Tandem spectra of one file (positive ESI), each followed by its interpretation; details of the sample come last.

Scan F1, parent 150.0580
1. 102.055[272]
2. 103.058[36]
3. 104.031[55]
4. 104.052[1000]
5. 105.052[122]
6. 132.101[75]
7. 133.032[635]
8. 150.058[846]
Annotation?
Ion formula C5H12NO2S+; adduct and structure open. Class: Carboxylic acids and derivatives. (p = 1.00). RT = 0.3 min.
Fragment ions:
- 102.055: C4H8NO2+
- 104.052: C4H10NS+
- 133.032: C5H9O2S+
- 150.058: C5H12NO2S+ (precursor)

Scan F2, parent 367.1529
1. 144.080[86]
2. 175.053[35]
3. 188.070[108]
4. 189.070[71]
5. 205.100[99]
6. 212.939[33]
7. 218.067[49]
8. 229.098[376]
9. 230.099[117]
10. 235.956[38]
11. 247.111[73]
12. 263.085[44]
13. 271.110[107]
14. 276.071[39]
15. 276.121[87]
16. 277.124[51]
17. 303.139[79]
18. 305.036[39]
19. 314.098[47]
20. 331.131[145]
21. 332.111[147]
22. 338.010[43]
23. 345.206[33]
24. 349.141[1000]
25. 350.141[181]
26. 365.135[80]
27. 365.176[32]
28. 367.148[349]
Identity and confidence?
Likely formula C17H22N2O7 ([M+H]+, ion C17H23N2O7+). (p = 0.91). RT = 1.3 min.
Fragment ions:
- 144.080: C10H10N+
- 188.070: C11H10NO2+
- 189.070: C15H9+
- 205.100: C16H13+
- 218.067: C8H12NO6+
- 229.098: C13H13N2O2+
- 247.111: C13H15N2O3+
- 263.085: C9H15N2O7+
- 271.110: C15H15N2O3+
- 276.121: C15H18NO4+
- 331.131: C17H19N2O5+
- 332.111: C17H18NO6+
- 349.141: C17H21N2O6+
- 367.148: C17H23N2O7+ (precursor)

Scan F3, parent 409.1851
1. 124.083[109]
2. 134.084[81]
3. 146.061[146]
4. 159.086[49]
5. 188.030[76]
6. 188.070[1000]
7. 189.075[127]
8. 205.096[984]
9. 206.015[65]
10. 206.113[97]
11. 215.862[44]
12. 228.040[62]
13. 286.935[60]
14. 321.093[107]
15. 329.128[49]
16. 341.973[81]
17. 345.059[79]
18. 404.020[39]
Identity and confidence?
Ion formula C22H25N4O4+; adduct and structure open. Class: Indoles and derivatives. (p = 0.99). RT = 1.4 min.
Fragment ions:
- 146.061: C9H8NO+
- 159.086: C5H11N4O2+
- 188.070: C11H10NO2+
- 205.096: C11H13N2O2+
- 206.113: C7H16N3O4+
- 228.040: C11H6N3O3+

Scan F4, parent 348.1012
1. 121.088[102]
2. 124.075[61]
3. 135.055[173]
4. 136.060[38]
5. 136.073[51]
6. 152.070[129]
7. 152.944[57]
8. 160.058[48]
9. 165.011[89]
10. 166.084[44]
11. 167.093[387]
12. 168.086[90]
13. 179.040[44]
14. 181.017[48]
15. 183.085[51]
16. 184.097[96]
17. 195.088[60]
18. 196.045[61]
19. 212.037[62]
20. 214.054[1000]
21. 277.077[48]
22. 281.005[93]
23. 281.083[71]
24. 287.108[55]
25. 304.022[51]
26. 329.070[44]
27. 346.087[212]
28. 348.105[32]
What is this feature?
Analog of 5-hydroxyomeprazole (COc1ccc2[nH]c(S(=O)Cc3ncc(CO)c(OC)c3C)nc2c1); mass difference -14.0157, -CH2. So [M+H]+ of C16H17N3O4S. Treat the relationship as a lead only. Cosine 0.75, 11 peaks. RT = 2.3 min.
Fragment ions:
- 124.075: C7H10NO+
- 135.055: C7H7N2O+
- 136.073: C3H10N3O3+
- 152.070: C8H10NO2+
- 165.011: C7H5N2OS+
- 166.084: C4H12N3O4+
- 184.097: C9H14NO3+
- 196.045: C9H10NO2S+
- 214.054: C9H12NO3S+
- 348.105: C16H18N3O4S+ (precursor)

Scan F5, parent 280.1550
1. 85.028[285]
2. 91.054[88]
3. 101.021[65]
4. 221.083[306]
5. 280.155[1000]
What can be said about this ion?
Ion formula C15H22NO4+; adduct and structure open. Class: Fatty Acyls. (p = 0.97). RT = 2.3 min.
Fragment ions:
- 85.028: C4H5O2+
- 91.054: C7H7+
- 221.083: C12H13O4+
- 280.155: C15H22NO4+ (precursor)

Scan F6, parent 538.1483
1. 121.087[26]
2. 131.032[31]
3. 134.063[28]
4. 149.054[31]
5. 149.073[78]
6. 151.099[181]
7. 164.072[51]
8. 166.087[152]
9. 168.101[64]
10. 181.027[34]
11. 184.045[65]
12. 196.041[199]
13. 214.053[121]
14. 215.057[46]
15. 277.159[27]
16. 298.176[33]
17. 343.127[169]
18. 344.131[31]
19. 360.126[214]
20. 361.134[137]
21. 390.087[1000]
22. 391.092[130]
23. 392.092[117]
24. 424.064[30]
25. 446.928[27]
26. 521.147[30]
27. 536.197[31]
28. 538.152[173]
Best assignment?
[M+H]+ of C23H27N3O10S; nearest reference COc1ccc2[nH]c(S(=O)Cc3ncc(COC4OC(C(=O)O)C(O)C(O)C4O)c(OC)c3C)nc2c1, or a close isomer. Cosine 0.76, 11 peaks. RT = 2.5 min.
Fragment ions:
- 164.072: C9H10NO2+
- 166.087: C9H12NO2+
- 214.053: C9H12NO3S+
- 538.152: C23H28N3O10S+ (precursor)

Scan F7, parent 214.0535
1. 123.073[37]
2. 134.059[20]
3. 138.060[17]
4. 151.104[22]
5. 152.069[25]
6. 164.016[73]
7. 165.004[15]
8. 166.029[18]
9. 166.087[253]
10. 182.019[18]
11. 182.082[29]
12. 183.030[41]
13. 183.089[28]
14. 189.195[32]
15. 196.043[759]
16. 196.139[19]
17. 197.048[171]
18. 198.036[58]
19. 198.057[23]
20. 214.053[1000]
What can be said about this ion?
Likely formula C9H11NO3S ([M+H]+, ion C9H12NO3S+). (p = 0.91). RT = 2.6 min.
Fragment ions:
- 164.016: C8H6NOS+
- 166.087: C9H12NO2+
- 196.043: C9H10NO2S+
- 214.053: C9H12NO3S+ (precursor)
Ranked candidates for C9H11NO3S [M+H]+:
- COc1cc2c(cc1OC)S(=O)CN2 (in silico): 19%
- other: 81%

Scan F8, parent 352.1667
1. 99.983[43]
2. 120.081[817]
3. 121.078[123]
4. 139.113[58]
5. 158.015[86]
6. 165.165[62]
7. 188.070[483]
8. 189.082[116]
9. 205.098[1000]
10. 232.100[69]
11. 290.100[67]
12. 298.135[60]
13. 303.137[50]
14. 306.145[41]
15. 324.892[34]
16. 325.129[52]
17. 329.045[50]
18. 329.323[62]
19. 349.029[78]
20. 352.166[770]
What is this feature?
Ion formula C20H22N3O3+; adduct and structure open. Class: Carboxylic acids and derivatives. (p = 0.99). RT = 2.7 min.
Fragment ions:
- 120.081: C8H10N+
- 139.113: C9H15O+
- 188.070: C11H10NO2+
- 205.098: C11H13N2O2+
- 298.135: C20H16N3+
- 352.166: C20H22N3O3+ (precursor)
Ranked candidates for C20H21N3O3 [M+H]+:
- H-phe-trp-oh, NC(Cc1ccccc1)C(=O)NC(Cc1c[nH]c2ccccc12)C(=O)O: 42%
- other: 58%

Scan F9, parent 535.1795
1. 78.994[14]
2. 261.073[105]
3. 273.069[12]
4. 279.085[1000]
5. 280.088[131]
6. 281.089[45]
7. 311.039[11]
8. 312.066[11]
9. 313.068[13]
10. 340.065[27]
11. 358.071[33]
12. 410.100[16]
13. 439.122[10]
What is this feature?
No annotation. RT = 2.7 min

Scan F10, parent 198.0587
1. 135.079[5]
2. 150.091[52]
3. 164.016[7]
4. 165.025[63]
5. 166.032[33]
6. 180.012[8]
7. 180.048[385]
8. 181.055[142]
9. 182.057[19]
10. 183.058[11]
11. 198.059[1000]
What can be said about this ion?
Ion formula C9H12NO2S+; adduct and structure open. (p = 1.00). RT = 2.8 min.
Fragment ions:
- 150.091: C9H12NO+
- 166.032: C8H8NOS+
- 180.048: C9H10NOS+
- 198.059: C9H12NO2S+ (precursor)

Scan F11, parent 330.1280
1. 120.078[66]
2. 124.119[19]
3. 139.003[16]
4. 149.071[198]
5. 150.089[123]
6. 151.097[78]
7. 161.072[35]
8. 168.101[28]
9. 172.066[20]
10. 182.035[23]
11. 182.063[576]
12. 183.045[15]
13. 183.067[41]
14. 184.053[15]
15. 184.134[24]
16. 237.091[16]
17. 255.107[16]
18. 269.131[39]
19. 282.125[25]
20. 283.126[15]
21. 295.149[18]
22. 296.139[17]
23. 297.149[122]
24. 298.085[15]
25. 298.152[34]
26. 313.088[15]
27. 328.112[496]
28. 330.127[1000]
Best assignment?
[M+H]+ of C17H19N3O2S: Ufiprazole, COc1ccc2nc(SCc3ncc(C)c(OC)c3C)[nH]c2c1. Class: Benzimidazoles. (p = 0.90). RT = 2.9 min.
Fragment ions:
- 120.078: C3H10N3O2+
- 149.071: C8H9N2O+ (piece *c1nc2ccc(OC)cc2[nH]1)
- 161.072: C9H9N2O+
- 168.101: C9H14NO2+
- 182.063: C9H12NOS+ (piece *SCc1ncc(C)c(OC)c1C)
- 269.131: C16H17N2O2+
- 282.125: C16H16N3O2+
- 330.127: C17H20N3O2S+ (precursor)
Ranked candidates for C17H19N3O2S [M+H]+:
- Ufiprazole, COc1ccc2nc(SCc3ncc(C)c(OC)c3C)[nH]c2c1: 90%
- other: 10%

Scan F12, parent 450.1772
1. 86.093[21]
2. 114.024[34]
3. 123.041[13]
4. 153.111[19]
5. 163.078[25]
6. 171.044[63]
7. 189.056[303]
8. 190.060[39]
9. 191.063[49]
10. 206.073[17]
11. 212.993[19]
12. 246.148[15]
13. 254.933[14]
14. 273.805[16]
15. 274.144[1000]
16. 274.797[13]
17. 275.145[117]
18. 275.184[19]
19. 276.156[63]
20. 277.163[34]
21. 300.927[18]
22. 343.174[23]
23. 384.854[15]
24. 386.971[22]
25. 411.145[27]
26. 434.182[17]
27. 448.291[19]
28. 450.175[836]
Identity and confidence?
Likely formula C22H27NO9 ([M+H]+, ion C22H28NO9+). Class: Organooxygen compounds. (p = 0.93). RT = 2.9 min.
Fragment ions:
- 171.044: C11H7O2+
- 189.056: C11H9O3+
- 274.144: C16H20NO3+
- 450.175: C22H28NO9+ (precursor)
Ranked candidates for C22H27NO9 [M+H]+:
- O=C(O)C1OC(Oc2cc(C=CC=CC(=O)N3CCCCC3)ccc2O)C(O)C(O)C1O: 17%
- O=C(O)C1OC(Oc2ccc(C=CC=CC(=O)N3CCCCC3)cc2O)C(O)C(O)C1O (in silico): 6%
- other: 77%

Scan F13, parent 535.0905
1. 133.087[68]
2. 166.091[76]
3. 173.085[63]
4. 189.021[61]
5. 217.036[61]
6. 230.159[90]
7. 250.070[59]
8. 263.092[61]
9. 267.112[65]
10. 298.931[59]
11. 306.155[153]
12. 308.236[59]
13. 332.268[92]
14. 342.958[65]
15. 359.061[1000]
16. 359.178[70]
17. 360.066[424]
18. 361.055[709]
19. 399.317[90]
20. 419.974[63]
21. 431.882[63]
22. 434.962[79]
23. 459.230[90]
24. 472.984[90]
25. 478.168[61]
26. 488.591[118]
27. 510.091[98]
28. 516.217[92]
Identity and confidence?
No annotation. RT = 3.1 min

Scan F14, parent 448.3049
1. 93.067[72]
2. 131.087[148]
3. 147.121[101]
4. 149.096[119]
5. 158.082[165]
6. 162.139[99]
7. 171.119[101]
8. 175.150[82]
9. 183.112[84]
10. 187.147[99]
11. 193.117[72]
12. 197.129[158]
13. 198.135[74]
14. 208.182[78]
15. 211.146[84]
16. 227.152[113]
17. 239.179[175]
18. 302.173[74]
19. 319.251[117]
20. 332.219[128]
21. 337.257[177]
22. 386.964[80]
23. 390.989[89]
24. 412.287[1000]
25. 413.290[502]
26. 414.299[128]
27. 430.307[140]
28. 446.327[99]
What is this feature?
Ion formula C26H42NO5+; adduct and structure open. Class: Steroids and steroid derivatives. (p = 0.93). RT = 3.4 min.
Fragment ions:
- 131.087: C10H11+
- 149.096: C10H13O+
- 158.082: C7H12NO3+
- 175.150: C13H19+
- 187.147: C14H19+
- 211.146: C16H19+
- 239.179: C18H23+
- 302.173: C18H24NO3+
- 332.219: C20H30NO3+
- 337.257: C24H33O+
- 412.287: C26H38NO3+
Ranked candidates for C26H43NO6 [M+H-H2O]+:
- CC(CCC(=O)NCC(=O)O)C1CCC2C3CC(O)C4CC(O)CCC4(C)C3CC(O)C12C: 14%
- glycocholic acid, CC(CCC(=O)NCC(=O)O)C1CCC2C3C(O)CC4CC(O)CCC4(C)C3CC(O)C12C: 4%
- other: 82%

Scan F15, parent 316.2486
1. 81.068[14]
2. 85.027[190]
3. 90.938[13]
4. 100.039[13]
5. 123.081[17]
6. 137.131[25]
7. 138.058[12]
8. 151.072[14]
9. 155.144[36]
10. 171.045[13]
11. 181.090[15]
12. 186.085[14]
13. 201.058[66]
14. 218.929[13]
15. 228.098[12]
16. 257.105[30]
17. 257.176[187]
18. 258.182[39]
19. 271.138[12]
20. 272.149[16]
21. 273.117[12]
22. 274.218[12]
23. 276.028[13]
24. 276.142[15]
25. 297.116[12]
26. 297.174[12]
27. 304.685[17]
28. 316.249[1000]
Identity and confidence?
Ion formula C17H34NO4+; adduct and structure open. Class: Fatty Acyls. (p = 0.99). RT = 3.5 min.
Fragment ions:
- 85.027: C4H5O2+
- 100.039: C4H6NO2+
- 123.081: C8H11O+
- 137.131: C10H17+
- 155.144: C10H19O+
- 257.176: C14H25O4+
- 316.249: C17H34NO4+ (precursor)

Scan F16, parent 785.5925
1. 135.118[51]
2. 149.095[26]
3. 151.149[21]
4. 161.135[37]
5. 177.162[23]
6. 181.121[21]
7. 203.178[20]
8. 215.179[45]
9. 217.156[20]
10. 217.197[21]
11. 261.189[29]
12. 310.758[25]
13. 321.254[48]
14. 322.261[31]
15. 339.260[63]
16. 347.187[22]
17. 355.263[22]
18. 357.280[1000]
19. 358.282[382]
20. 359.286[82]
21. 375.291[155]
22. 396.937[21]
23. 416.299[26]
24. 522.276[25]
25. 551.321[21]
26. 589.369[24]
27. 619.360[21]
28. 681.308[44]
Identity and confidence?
Ion formula C48H81O8+; adduct and structure open. (p = 0.98). RT = 3.7 min.
Fragment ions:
- 135.118: C10H15+
- 215.179: C16H23+
- 321.254: C24H33+
- 357.280: C24H37O2+
- 375.291: C24H39O3+

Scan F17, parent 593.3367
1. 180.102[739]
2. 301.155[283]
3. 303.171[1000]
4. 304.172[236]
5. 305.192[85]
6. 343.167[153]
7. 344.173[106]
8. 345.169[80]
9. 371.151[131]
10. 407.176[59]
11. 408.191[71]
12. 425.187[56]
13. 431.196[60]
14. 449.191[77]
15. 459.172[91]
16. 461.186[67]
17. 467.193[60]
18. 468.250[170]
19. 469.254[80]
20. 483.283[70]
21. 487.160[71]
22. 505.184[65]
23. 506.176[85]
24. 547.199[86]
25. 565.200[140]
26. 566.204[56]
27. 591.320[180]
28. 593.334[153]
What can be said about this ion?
Likely formula C33H44N4O6 ([M+H]+, ion C33H45N4O6+). Class: Tetrapyrroles and derivatives. (p = 0.91). RT = 3.8 min.
Fragment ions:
- 180.102: C10H14NO2+
- 301.155: C17H21N2O3+
- 303.171: C17H23N2O3+
- 305.192: C22H25O+
- 371.151: C21H23O6+
- 407.176: C22H23N4O4+
- 408.191: C23H26N3O4+
- 425.187: C22H25N4O5+
- 449.191: C27H29O6+
- 467.193: C24H27N4O6+
- 483.283: C28H39N2O5+
- 593.334: C33H45N4O6+ (precursor)
Ranked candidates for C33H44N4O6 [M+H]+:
- Urobilinogen, CCC1=C(C)C(Cc2[nH]c(Cc3[nH]c(CC4NC(=O)C(C)=C4CC)c(C)c3CCC(=O)O)c(CCC(=O)O)c2C)NC1=O: 47%
- CCC1=C(C)C(Cc2[nH]c(Cc3[nH]c(CC4NC(=O)C(CC)=C4C)c(C)c3CCC(=O)O)c(CCC(=O)O)c2C)NC1=O: 14%
- other: 39%

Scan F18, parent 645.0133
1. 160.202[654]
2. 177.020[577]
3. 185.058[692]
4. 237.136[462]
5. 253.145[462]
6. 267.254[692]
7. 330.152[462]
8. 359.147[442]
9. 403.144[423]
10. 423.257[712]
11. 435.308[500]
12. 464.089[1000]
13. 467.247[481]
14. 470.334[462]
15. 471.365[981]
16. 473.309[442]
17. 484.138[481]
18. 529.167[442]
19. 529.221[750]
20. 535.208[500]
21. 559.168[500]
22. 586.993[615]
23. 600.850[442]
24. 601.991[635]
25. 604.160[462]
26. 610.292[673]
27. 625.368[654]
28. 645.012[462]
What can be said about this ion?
No confident match or formula. RT = 3.9 min

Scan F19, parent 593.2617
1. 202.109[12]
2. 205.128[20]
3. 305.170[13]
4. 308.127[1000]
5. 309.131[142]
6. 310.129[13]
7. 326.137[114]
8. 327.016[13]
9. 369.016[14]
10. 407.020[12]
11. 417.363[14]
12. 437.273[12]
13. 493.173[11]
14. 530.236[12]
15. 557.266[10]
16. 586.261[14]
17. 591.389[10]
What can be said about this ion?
Ion formula C34H38N2NaO6+; adduct and structure open. (p = 0.96). RT = 3.9 min

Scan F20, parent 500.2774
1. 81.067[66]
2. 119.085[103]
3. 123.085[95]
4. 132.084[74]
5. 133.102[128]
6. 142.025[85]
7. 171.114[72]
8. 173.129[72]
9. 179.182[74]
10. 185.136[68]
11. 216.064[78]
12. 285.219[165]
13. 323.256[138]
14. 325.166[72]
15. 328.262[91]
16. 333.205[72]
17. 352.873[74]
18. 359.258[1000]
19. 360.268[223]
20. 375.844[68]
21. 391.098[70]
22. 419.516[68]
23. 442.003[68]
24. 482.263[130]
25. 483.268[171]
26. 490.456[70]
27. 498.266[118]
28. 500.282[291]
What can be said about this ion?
[M+H]+ of LPE 20:5, C25H42NO7P (rule-based lipid annotation). RT = 4.0 min.
Fragment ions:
- 119.085: C9H11+
- 133.102: C10H13+
- 179.182: C13H23+
- 285.219: C20H29O+
- 323.256: C20H35O3+
- 328.262: C22H34NO+
- 333.205: C20H29O4+
- 359.258: C23H35O3+
- 360.268: C19H39NO3P+
- 482.263: C25H41NO6P+
- 500.282: C25H43NO7P+ (precursor)

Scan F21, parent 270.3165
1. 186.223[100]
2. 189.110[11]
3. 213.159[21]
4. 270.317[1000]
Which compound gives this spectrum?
Ion formula C18H40N+; adduct and structure open. Class: Organonitrogen compounds. (p = 0.95). RT = 4.1 min.
Fragment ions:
- 186.223: C12H28N+
- 270.317: C18H40N+ (precursor)

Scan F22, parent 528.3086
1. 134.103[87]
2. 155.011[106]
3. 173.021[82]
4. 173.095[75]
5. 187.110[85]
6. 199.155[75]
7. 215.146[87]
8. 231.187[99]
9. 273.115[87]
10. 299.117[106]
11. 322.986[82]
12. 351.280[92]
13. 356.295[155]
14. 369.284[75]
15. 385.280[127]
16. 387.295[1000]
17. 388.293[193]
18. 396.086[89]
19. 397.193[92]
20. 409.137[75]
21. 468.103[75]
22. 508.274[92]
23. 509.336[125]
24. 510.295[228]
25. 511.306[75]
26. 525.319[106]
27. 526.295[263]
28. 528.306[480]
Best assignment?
Level 3: LPE 22:5 | C27H46NO7P | [M+H]+. The chain is known only by its carbons and double bonds. RT = 4.3 min.
Fragment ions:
- 173.021: C3H10O6P+
- 173.095: C12H13O+
- 187.110: C13H15O+
- 356.295: C24H38NO+
- 388.293: C21H43NO3P+
- 397.193: C24H30O3P+
- 510.295: C27H45NO6P+
- 528.306: C27H47NO7P+ (precursor)

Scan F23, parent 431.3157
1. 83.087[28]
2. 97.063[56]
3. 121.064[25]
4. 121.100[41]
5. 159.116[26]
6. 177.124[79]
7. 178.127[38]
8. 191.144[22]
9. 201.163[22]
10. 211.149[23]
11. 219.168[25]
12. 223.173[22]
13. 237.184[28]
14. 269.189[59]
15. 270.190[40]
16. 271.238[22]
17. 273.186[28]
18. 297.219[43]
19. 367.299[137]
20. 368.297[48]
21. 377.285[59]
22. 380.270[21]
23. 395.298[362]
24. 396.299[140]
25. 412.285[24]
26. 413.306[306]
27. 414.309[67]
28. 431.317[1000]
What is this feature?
C27H42O4, [M+H]+: CC(CCCC(C)C1CCC2C3C(O)CC4=CC(=O)CCC4(C)C3CCC12C)C(=O)O or an isomer (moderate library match). Belongs to Steroids and steroid derivatives. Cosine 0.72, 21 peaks. RT = 4.4 min.
Fragment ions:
- 97.063: C6H9O+
- 121.100: C9H13+
- 159.116: C12H15+
- 201.163: C15H21+
- 211.149: C16H19+
- 237.184: C15H25O2+
- 269.189: C19H25O+
- 297.219: C21H29O+
- 367.299: C26H39O+
- 377.285: C27H37O+
- 395.298: C27H39O2+
- 413.306: C27H41O3+
- 431.317: C27H43O4+ (precursor)

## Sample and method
Sample origin: Homo sapiens
MS platform: maXis
Preparation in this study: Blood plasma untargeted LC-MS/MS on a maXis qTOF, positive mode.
Method: LC-MS/MS positive mode maXis
Time: 120 min after dosing
Material: blood plasma
Treatment: probe drugs (omeprazole, dextromethorphan, caffeine, midazolam)
Clinical group: after antibiotics
Study: INN - Drug Metabolism Blood
Keywords: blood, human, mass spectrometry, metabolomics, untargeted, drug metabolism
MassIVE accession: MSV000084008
